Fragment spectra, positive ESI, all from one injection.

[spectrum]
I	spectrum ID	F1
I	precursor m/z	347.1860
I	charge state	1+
109.1012 0.139 C8H13+
133.0649 0.574 C9H9O+
161.0596 0.168 C10H9O2+
201.0912 0.118 C13H13O2+
255.1739 0.928 C18H23O+ (C2H4O4 lost)
256.1772 0.206
283.1684 0.204 C19H23O2+ (CH2O2 + H2O lost)
285.1841 0.181 C19H25O2+ (CH2O3 lost)
301.1788 1.000 C19H25O3+ (CH2O2 lost)
302.1821 0.227
329.1741 0.884 C20H25O4+ (H2O lost)
330.1768 0.232
331.1896 0.115
347.1837 0.124 precursor
Annotation: C20H27O5+; most likely C20H26O5 as [M+H]+. No structure assigned. (p = 0.96). RT = 4.1 min

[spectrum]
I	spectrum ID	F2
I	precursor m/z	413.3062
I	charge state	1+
81.0700 1.000 C6H9+
85.0285 0.760 C4H5O2+
95.0855 0.856 C7H11+
107.0856 0.700 C8H11+
109.1013 0.575 C8H13+
119.0859 0.554 C9H11+
121.1012 0.571
133.1013 0.633 C10H13+
145.1014 0.630 C11H13+
147.1170 0.666 C11H15+
159.1168 0.900 C12H15+
161.1326 0.601 C12H17+
355.2631 0.775 C24H35O2+ (C3H6O lost)
413.3085 0.730 precursor
Annotation: Ion formula C27H41O3+; adduct and structure open. Class: Steroids and steroid derivatives. (p = 1.00). RT = 4.3 min

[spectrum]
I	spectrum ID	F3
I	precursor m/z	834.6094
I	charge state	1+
147.1169 0.041 C11H15+
159.1167 0.044 C12H15+
161.1323 0.043 C12H17+
213.1638 0.038
231.1740 0.037
247.1688 0.061 C16H23O2+
261.1843 0.035
337.2520 0.042 C24H33O+
355.2630 0.505 C24H35O2+
356.2663 0.137
373.2735 1.000 C24H37O3+
374.2769 0.281
391.2839 0.055 C24H39O4+
426.3213 0.061 C24H44NO5+
Annotation: Ion formula C48H84NO10+; adduct and structure open. (p = 0.95). RT = 4.4 min

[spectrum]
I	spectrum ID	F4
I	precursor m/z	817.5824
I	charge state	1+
107.0855 0.065 C8H11+
145.1013 0.061 C11H13+
147.1169 0.089 C11H15+
159.1167 0.091 C12H15+
161.1323 0.068 C12H17+
213.1638 0.070 C16H21+
231.1741 0.052 C16H23O+
247.1689 0.111 C16H23O2+
261.1843 0.070 C17H25O2+
337.2520 0.061 C24H33O+
355.2630 0.620 C24H35O2+
356.2663 0.174
373.2736 1.000 C24H37O3+
374.2770 0.290
Annotation: Ion formula C48H81O10+; adduct and structure open. Class: Steroids and steroid derivatives. (p = 1.00). RT = 4.4 min.
Candidates for C24H40O5 [2M+H]+, with the chance of each: 0.30 cholic acid, CC(CCC(=O)O)C1CCC2C3C(O)CC4CC(O)CCC4(C)C3CC(O)C12C; 0.70 not listed

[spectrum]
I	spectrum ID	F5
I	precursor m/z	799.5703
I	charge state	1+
107.0855 0.062 C8H11+
145.1013 0.054 C11H13+
147.1169 0.083 C11H15+
159.1168 0.086 C12H15+
161.1325 0.056 C12H17+
211.1482 0.058 C16H19+
213.1640 0.064 C16H21+
247.1689 0.117 C16H23O2+
261.1844 0.077 C17H25O2+
337.2520 0.061 C24H33O+
355.2631 0.629 C24H35O2+
356.2665 0.178
373.2737 1.000 C24H37O3+
374.2771 0.284
Annotation: Ion formula C48H79O9+; adduct and structure open. Another ion of the same compound would help confirm this. (p = 0.91). RT = 4.4 min

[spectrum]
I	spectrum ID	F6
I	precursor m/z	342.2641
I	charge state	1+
60.0812 0.108 C3H10N+
81.0700 0.030
85.0285 1.000 C4H5O2+
86.0318 0.046
95.0855 0.026
107.0856 0.038
163.1480 0.039
177.0734 0.036
181.1587 0.042 C12H21O+
240.2322 0.032
249.1636 0.026
283.1899 0.091 C16H27O4+ (C3H9N lost)
297.1667 0.030
342.2639 0.393 precursor
Annotation: acylcarnitine; CAR 12:1; C19H35NO4; [M+H]+. RT = 4.4 min

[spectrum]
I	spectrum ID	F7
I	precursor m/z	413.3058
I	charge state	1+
81.0700 0.202 C6H9+
95.0856 0.224 C7H11+
97.1012 0.161 C7H13+
107.0856 0.174 C8H11+
109.1013 0.180 C8H13+
121.1013 0.143
133.1014 0.133 C10H13+
145.1014 0.195 C11H13+
147.1170 0.159 C11H15+
159.1168 0.240 C12H15+
161.1325 0.158 C12H17+
395.2948 0.461 C27H39O2+ (H2O lost)
396.2982 0.168
413.3055 1.000 precursor
Annotation: Ion formula C27H41O3+; adduct and structure open. Class: Steroids and steroid derivatives. (p = 1.00). RT = 4.4 min

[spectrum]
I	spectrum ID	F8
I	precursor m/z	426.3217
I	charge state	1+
107.0855 0.094 C8H11+
133.1014 0.082 C10H13+
145.1014 0.093 C11H13+
147.1169 0.122 C11H15+
159.1168 0.124 C12H15+
161.1325 0.138 C12H17+
213.1639 0.113 C16H21+
231.1742 0.089
247.1691 0.103
337.2520 0.094 C24H33O+ (H11NO4 lost)
355.2631 1.000 C24H35O2+ (H9NO3 lost)
356.2666 0.316
373.2737 0.957 C24H37O3+ (2 H2O + NH3 lost)
374.2773 0.294
Annotation: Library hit: cholic acid; C24H40O5; [M+NH4]+; CC(CCC(=O)O)C1CCC2C3C(O)CC4CC(O)CCC4(C)C3CC(O)C12C. Belongs to Lipids and lipid-like molecules / Steroids and steroid derivatives. RT = 4.5 min

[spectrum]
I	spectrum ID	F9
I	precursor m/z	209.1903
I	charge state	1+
67.0546 0.190 C5H7+
69.0702 0.557 C5H9+
81.0701 0.585 C6H9+
85.0649 0.304 C5H9O+
93.0700 0.315 C7H9+
95.0855 0.715 C7H11+
99.0805 0.505 C6H11O+
107.0856 0.361 C8H11+
109.1013 0.743 C8H13+
111.1170 0.675 C8H15+ (C6H10O lost)
121.1013 0.315
135.1171 0.619 C10H15+ (C4H10O lost)
191.1796 0.159 C14H23+ (H2O lost)
209.1902 1.000 precursor
Annotation: Ion formula C14H25O+; adduct and structure open. (p = 1.00). RT = 4.5 min

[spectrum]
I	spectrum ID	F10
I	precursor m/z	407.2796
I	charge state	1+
81.0700 0.271 C6H9+
93.0699 0.341 C7H9+
95.0855 0.573 C7H11+
107.0855 0.302 C8H11+
109.1012 0.261 C8H13+
121.1013 0.217
147.1170 0.216 C11H15+
159.1168 0.212 C12H15+
335.2364 0.502 C24H31O+ (H8O4 lost)
343.2631 0.327 C23H35O2+ (CH2O2 + H2O lost)
353.2473 1.000 C24H33O2+ (3 H2O lost)
354.2509 0.315
371.2579 0.311 C24H35O3+ (2 H2O lost)
407.2794 0.552 precursor
Annotation: C24H39O5+; most likely C24H38O5 as [M+H]+. No structure assigned. Class: Steroids and steroid derivatives. (p = 0.94). RT = 4.5 min.
Candidates for C24H38O5 [M+H]+, with the chance of each: 0.14 CC(CCC(=O)O)C1CCC2C3C(=O)C(O)C4CC(O)CCC4(C)C3CCC12C; 0.06 3alpha,12beta-Dihydroxy-11-oxo-5beta-cholan-24-oic Acid, CC(CCC(=O)O)C1CCC2C3CCC4CC(O)CCC4(C)C3C(=O)C(O)C12C; 0.04 7-Ketodeoxycholic acid, CC(CCC(=O)O)C1CCC2C3C(=O)CC4CC(O)CCC4(C)C3CC(O)C12C; 0.04 CC(CCC(=O)O)C1CCC2C3CCC4CC(O)CCC4(C)C3CC(=O)OC12C; 0.72 not listed

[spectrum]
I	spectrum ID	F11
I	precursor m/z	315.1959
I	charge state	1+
95.0856 0.140 C7H11+
107.0856 0.112 C8H11+
147.0825 0.113
159.1169 0.100 C12H15+
161.0963 0.128 C11H13O+
187.1121 0.102 C13H15O+
213.1275 0.237 C15H17O+
241.1947 0.088 C18H25+ (C2H2O3 lost)
251.1791 0.206 C19H23+ (CH2O2 + H2O lost)
253.1944 0.091 C19H25+ (CH2O3 lost)
269.1895 0.504 C19H25O+ (CH2O2 lost)
270.1932 0.109
297.1842 0.115 C20H25O2+ (H2O lost)
315.1951 1.000 precursor
Annotation: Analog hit: 7-hydroxy-1,4a-dimethyl-9-oxo-7-propan-2-yl-2,3,4,4b,5,6,10,10a-octahydrophenanthrene-1-carboxylic acid | CC(C)C1(O)C=C2C(=O)CC3C(C)(C(=O)O)CCCC3(C)C2CC1 | [M+H-H2O]+ | delta -2.0157 | -H2. (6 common, 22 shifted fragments) Ion formula C20H27O3+. The scaffold is a hypothesis. RT = 4.5 min

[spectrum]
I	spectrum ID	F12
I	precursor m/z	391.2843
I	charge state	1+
81.0700 0.141 C6H9+
95.0855 0.139 C7H11+
105.0698 0.150 C8H9+
107.0855 0.147 C8H11+
133.1013 0.162 C10H13+
147.1169 0.197 C11H15+
149.0233 0.422 C8H5O3+
159.1167 0.312 C12H15+
161.1324 0.206 C12H17+
213.1638 0.139 C16H21+
337.2518 0.151 C24H33O+ (3 H2O lost)
355.2628 1.000 C24H35O2+ (2 H2O lost)
356.2661 0.299
373.2735 0.379 C24H37O3+ (H2O lost)
Annotation: Ion formula C24H39O4+; adduct and structure open. Class: Steroids and steroid derivatives. (p = 1.00). RT = 4.6 min

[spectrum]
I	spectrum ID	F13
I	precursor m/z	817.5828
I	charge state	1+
107.0856 0.049 C8H11+
145.1012 0.061 C11H13+
147.1169 0.082 C11H15+
159.1167 0.118 C12H15+
161.1323 0.080 C12H17+
213.1637 0.070 C16H21+
247.1689 0.094 C16H23O2+
261.1843 0.053 C17H25O2+
337.2520 0.089 C24H33O+
355.2628 0.838 C24H35O2+
356.2663 0.229
357.2756 0.044
373.2734 1.000 C24H37O3+
374.2769 0.258
Annotation: Ion formula C48H81O10+; adduct and structure open. (p = 1.00). RT = 4.6 min.
Candidates for C24H40O5 [2M+H]+, with the chance of each: 0.30 cholic acid, CC(CCC(=O)O)C1CCC2C3C(O)CC4CC(O)CCC4(C)C3CC(O)C12C; 0.70 not listed

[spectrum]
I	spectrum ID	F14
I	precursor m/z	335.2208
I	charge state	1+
81.0700 0.626
93.0699 0.466
95.0854 0.619
99.0804 0.469
107.0855 0.556 C8H11+
109.1012 0.547 C8H13+
121.1012 0.731
145.1012 0.771 C11H13+
147.1169 0.670 C11H15+
163.1117 0.877 C11H15O+
253.1945 0.554 C19H25+ (CH6O4 lost)
271.2050 1.000 C19H27O+ (CH2O2 + H2O lost)
289.2154 0.732 C19H29O2+ (CH2O2 lost)
317.2108 0.557 C20H29O3+ (H2O lost)
Annotation: C20H30O4, [M+H]+: C=CC1(C)CC(O)C2(CCC3C(C)(C(=O)O)CCCC3(C)C2=O)C1 or an isomer (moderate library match). RT = 4.6 min

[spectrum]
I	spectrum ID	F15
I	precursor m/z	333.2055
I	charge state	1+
81.0699 0.342 C6H9+
95.0854 0.372 C7H11+
107.0855 0.385 C8H11+
109.1012 0.299 C8H13+
121.1012 0.329
135.1169 0.396 C10H15+
149.1325 0.749 C11H17+
165.0910 0.271 C10H13O2+
241.1950 0.281 C18H25+ (C2H4O4 lost)
269.1892 0.586 C19H25O+ (CH2O2 + H2O lost)
287.1997 0.925 C19H27O2+ (CH2O2 lost)
297.1839 0.493 C20H25O2+ (2 H2O lost)
315.1946 0.742 C20H27O3+ (H2O lost)
333.2046 1.000 precursor
Annotation: C20H29O4+; most likely C20H28O4 as [M+H]+. No structure assigned. (p = 0.91). RT = 4.7 min.
Candidates for C20H28O4 [M+H]+, with the chance of each: 0.26 pinusolidic acid, C=C1CCC2C(C)(C(=O)O)CCCC2(C)C1CCC1=CCOC1=O; 0.07 CC1CCC2C3(C)CCCC2(OC3=O)C1(C)CCC1=CC(=O)OC1; 0.67 not listed

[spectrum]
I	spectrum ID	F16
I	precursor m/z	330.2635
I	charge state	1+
71.0858 0.257 C5H11+
81.0700 0.179 C6H9+
83.0856 0.186 C6H11+
95.0855 0.142 C7H11+
97.1012 0.510 C7H13+
99.0804 0.334 C6H11O+
107.0856 0.201 C8H11+
125.0963 0.777 C8H13O+
151.1118 0.187 C10H15O+
161.1324 0.139 C12H17+
171.1018 0.178 C9H15O3+
189.1123 1.000 C9H17O4+
277.2155 0.611 C18H29O2+ (2 H2O + NH3 lost)
278.2191 0.142
Annotation: C18H36NO4+; most likely C18H32O4 as [M+NH4]+. No structure assigned. Class: Fatty Acyls. (p = 0.98). RT = 4.8 min

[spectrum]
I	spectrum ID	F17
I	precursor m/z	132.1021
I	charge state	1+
62.9294 0.030
69.0702 0.053 C5H9+ (CH5NO2 lost)
86.0965 1.000 C5H12N+ (CH2O2 lost)
87.0997 0.076
88.0042 0.228
88.0231 0.075
89.0019 0.116
97.0095 0.188
97.0295 0.034
98.0083 0.084
105.0700 0.030
115.9642 0.056
121.9663 0.036
122.0194 0.028
Annotation: C6H14NO2+; most likely C6H13NO2 as [M+H]+. No structure assigned. (p = 0.98). RT = 4.9 min.
Candidates for C6H13NO2 [M+H]+, with the chance of each: 0.13 Leucine, CC(C)CC(N)C(=O)O; 0.06 Isoleucine, CCC(C)C(N)C(=O)O; 0.04 Norleucine, CCCCC(N)C(=O)O; 0.77 not listed

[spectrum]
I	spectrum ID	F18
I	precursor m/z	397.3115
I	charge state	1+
81.0700 0.863 C6H9+
93.0699 0.356 C7H9+
95.0855 0.594 C7H11+
105.0700 0.350 C8H9+
107.0856 0.417 C8H11+
109.1013 0.434 C8H13+
119.0857 0.699 C9H11+
121.1013 0.339
133.1014 0.488 C10H13+
145.1013 0.613 C11H13+
147.1169 0.543 C11H15+
159.1169 0.711 C12H15+
161.1326 0.411 C12H17+
397.3102 1.000 precursor
Annotation: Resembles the [M+H-H2O]+ spectrum of 24-oxocholesterol (LMST01010133) (CC(C)C(=O)CCC(C)C1CCC2C3CC=C4CC(O)CCC4(C)C3CCC12C, m/z 383.3308); the precursor differs by +O -H2. 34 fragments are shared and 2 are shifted. That gives C27H41O2+. Reads as CH2 oxidized to a carbonyl. The link is tentative. RT = 4.9 min

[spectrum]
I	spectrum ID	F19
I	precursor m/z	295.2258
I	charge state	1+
67.0546 0.750 C5H7+
69.0702 0.451 C5H9+
71.0858 0.569 C5H11+
79.0544 0.440 C6H7+
81.0700 0.863 C6H9+
83.0856 0.518 C6H11+
93.0699 0.676 C7H9+
95.0855 0.727 C7H11+
97.1012 0.436 C7H13+
99.0804 0.491 C6H11O+
107.0856 0.594 C8H11+
109.1012 0.470 C8H13+
133.1014 0.458 C10H13+
277.2156 1.000 C18H29O2+ (H2O lost)
Annotation: [M+H]+ of FA 18:3;O, C18H30O3; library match, given at the level the spectrum supports. Belongs to fatty acid. RT = 5.0 min

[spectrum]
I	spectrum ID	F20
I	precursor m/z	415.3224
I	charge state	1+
81.0700 0.194 C6H9+
85.0285 0.637 C4H5O2+
95.0855 0.221 C7H11+
107.0855 0.256 C8H11+
119.0857 1.000 C9H11+
121.1013 0.188
133.1013 0.201 C10H13+
135.1170 0.174 C10H15+
145.1013 0.176 C11H13+
147.1169 0.236 C11H15+
159.1167 0.179 C12H15+
357.2786 0.490 C24H37O2+ (C3H6O lost)
397.3102 0.499 C27H41O2+ (H2O lost)
415.3226 0.170 precursor
Annotation: Ion formula C27H43O3+; adduct and structure open. Class: Steroids and steroid derivatives. (p = 1.00). RT = 5.0 min

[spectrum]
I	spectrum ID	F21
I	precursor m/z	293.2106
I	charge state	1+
67.0545 0.037 C5H7+
69.0702 0.027 C5H9+
71.0858 0.040 C5H11+
81.0700 0.057 C6H9+
93.0698 0.034 C7H9+
95.0491 0.029 C6H7O+
95.0855 0.046 C7H11+
107.0856 0.028 C8H11+
137.0599 0.111 C8H9O2+
151.1117 0.043 C10H15O+
275.1999 0.029 C18H27O2+ (H2O lost)
277.1837 0.052
277.2198 0.038
293.2104 1.000 precursor
Annotation: Ion formula C18H29O3+; adduct and structure open. (p = 1.00). RT = 5.1 min

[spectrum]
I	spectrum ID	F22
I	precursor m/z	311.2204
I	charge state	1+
67.0546 0.053 C5H7+
71.0858 0.103 C5H11+
81.0700 0.074 C6H9+
83.0857 0.041 C6H11+
93.0699 0.047 C7H9+
95.0855 0.070 C7H11+
97.1012 0.063 C7H13+
99.0804 0.081 C6H11O+
107.0856 0.052 C8H11+
109.1013 0.045 C8H13+
125.0963 0.062 C8H13O+
275.2000 0.065 C18H27O2+ (2 H2O lost)
293.2105 1.000 C18H29O3+ (H2O lost)
294.2137 0.242
Annotation: C18H31O4+; most likely C18H30O4 as [M+H]+. No structure assigned. (p = 0.70). RT = 5.1 min

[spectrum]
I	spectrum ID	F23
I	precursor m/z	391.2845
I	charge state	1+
71.0858 0.190 C5H11+
81.0700 0.163 C6H9+
95.0855 0.154 C7H11+
107.0856 0.141 C8H11+
133.1013 0.171 C10H13+
145.1013 0.285 C11H13+
147.1170 0.172 C11H15+
149.0235 1.000 C8H5O3+
159.1168 0.294 C12H15+
309.2567 0.380 C23H33+ (CH6O4 lost)
337.2521 0.220 C24H33O+ (3 H2O lost)
355.2631 0.837 C24H35O2+ (2 H2O lost)
356.2664 0.228
373.2736 0.313 C24H37O3+ (H2O lost)
Annotation: Ion formula C24H39O4+; adduct and structure open. (p = 1.00). RT = 5.1 min

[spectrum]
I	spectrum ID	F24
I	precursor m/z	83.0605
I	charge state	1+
55.0547 0.174
56.0500 1.000 C3H6N+ (HCN lost)
56.9654 0.059
60.9585 0.098
61.0293 0.029
71.0300 0.106
74.0970 0.065
83.0605 0.497 precursor
Annotation: C4H7N2+; most likely C4H6N2 as [M+H]+. No structure assigned. (p = 0.95). RT = 5.1 min.
Candidates for C4H6N2 [M+H]+, with the chance of each: 0.48 Fomepizole, Cc1cn[nH]c1; 0.06 4-methylimidazole, Cc1cnc[nH]1; 0.46 not listed

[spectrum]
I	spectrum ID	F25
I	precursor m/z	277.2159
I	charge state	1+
57.0704 0.276 C4H9+
67.0546 0.680 C5H7+
79.0544 0.347 C6H7+
81.0701 1.000 C6H9+
93.0700 0.576 C7H9+
95.0856 0.945 C7H11+
107.0856 0.387 C8H11+
109.1013 0.458 C8H13+
121.1014 0.479
135.1171 0.433 C10H15+
137.0600 0.492 C8H9O2+
149.1327 0.265 C11H17+
165.0548 0.269
277.2155 0.460 precursor
Annotation: Ion formula C18H29O2+; adduct and structure open. (p = 1.00). RT = 5.1 min

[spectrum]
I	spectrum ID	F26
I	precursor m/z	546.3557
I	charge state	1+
60.0812 0.029
86.0965 0.123 C5H12N+
104.1070 0.220 C5H14NO+
124.9999 0.050 C2H6O4P+
184.0735 1.000 C5H15NO4P+
185.0770 0.056
546.3554 0.024 precursor
Annotation: lysophosphatidylcholine; LPC 20:3; C28H52NO7P; [M+H]+. RT = 5.2 min

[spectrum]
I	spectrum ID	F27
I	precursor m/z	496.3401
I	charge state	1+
60.0812 0.054 C3H10N+
86.0964 0.193 C5H12N+
104.1069 0.916 C5H14NO+
105.1102 0.050
124.9999 0.066 C2H6O4P+
184.0734 1.000 C5H15NO4P+
185.0769 0.057
478.3294 0.038
496.3400 0.097 precursor
Annotation: LPC 16:0, C24H50NO7P, [M+H]+; lysophosphatidylcholine by its class-specific fragments. RT = 5.2 min

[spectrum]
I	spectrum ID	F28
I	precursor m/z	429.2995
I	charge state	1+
81.0700 0.170 C6H9+
95.0855 0.218 C7H11+
109.1013 0.166 C8H13+
155.0855 0.321 C12H11+
165.0910 0.430 C10H13O2+
173.0962 0.289 C12H13O+
183.1170 0.252 C14H15+
209.1327 0.186 C16H17+
210.1399 0.188 C16H18+•
353.2474 0.402 C24H33O2+ (C3H8O2 lost)
393.2788 0.255 C27H37O2+ (2 H2O lost)
411.2890 1.000 C27H39O3+ (H2O lost)
412.2924 0.343
429.2995 0.369 precursor
Annotation: Ion formula C27H41O4+; adduct and structure open. Class: Steroids and steroid derivatives. (p = 1.00). RT = 5.2 min

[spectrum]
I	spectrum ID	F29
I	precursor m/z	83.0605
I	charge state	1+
55.0548 0.213
56.0500 1.000 C3H6N+ (HCN lost)
74.0969 0.039
83.0605 0.478 precursor
Annotation: C4H7N2+; most likely C4H6N2 as [M+H]+. No structure assigned. (p = 0.97). RT = 5.3 min.
Candidates for C4H6N2 [M+H]+, with the chance of each: 0.38 Fomepizole, Cc1cn[nH]c1; 0.07 4-methylimidazole, Cc1cnc[nH]1; 0.55 not listed

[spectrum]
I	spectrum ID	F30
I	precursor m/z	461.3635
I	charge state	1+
69.0702 0.162 C5H9+
81.0700 0.184 C6H9+
83.0857 0.080 C6H11+
95.0855 0.182 C7H11+
109.1013 0.151 C8H13+
123.1169 0.091 C9H15+
137.1327 0.077 C10H17+
149.0962 0.327 C10H13O+
165.0911 1.000 C10H13O2+
166.0945 0.120
177.0911 0.068 C11H13O2+
191.1068 0.066 C12H15O2+
205.1225 0.129 C13H17O2+
425.3417 0.090 C29H45O2+ (2 H2O lost)
Annotation: Ion formula C29H49O4+; adduct and structure open. Class: Prenol lipids. (p = 1.00). RT = 5.3 min

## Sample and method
Organism or sample type: Mus musculus
Mass spectrometer: Q-Exactive
Preparation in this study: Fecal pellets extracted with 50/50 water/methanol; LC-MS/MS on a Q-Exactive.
Run details: setting: On counter; cage: 12; latitude and longitude as deposited: 32.84 N, 117.26 W; time: collection 4; treatment: room air control; genotype: LDLR knockout; dose: 4 weeks; medium: high-fat diet; extract: 50/50 water/methanol; material: feces
Title: Mouse Fecal Metabolites
